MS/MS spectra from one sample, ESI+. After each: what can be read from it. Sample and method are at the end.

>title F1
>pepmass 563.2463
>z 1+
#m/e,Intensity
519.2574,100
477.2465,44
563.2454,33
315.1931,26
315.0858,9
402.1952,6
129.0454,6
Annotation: Not annotated. Retention 11.2 min.

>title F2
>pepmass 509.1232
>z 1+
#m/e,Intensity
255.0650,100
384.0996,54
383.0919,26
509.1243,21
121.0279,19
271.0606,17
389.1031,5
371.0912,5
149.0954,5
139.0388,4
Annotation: Not annotated. Retention 10.3 min.

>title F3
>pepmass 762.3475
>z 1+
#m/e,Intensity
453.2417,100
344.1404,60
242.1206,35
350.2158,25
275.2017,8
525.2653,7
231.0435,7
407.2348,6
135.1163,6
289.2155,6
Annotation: No confident match or formula. Retention 10.7 min.

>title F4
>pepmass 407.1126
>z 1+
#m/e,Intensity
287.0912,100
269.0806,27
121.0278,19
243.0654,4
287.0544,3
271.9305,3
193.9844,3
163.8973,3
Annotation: No confident match or formula. Retention 11.1 min.

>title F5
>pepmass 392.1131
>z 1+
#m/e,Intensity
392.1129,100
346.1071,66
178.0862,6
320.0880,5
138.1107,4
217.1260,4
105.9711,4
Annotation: No confident match or formula. Retention 10.4 min.

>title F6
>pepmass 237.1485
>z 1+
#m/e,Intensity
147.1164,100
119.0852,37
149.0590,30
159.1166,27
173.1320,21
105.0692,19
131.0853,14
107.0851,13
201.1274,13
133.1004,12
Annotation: C14H21O3+; most likely C14H20O3 as [M+H]+. No structure assigned. Retention 10.8 min.
Fragment ions: 105.0692 = C8H9+; 107.0851 = C8H11+; 119.0852 = C9H11+; 131.0853 = C10H11+; 133.1004 = C10H13+; 147.1164 = C11H15+ (C3H6O3 lost); 149.0590 = C9H9O2+ (C5H12O lost); 159.1166 = C12H15+ (C2H6O3 lost); 173.1320 = C13H17+ (CH2O2 + H2O lost); 201.1274 = C14H17O+ (2 H2O lost)

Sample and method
Source: Sorghum bicolor
MS platform: Orbitrap Fusion
Run details: material: root; method: HSS T3 reversed-phase LC, positive ESI, Orbitrap Fusion; strain: accession PI56
Dataset: Sorghum Root Metabolomics
Accession: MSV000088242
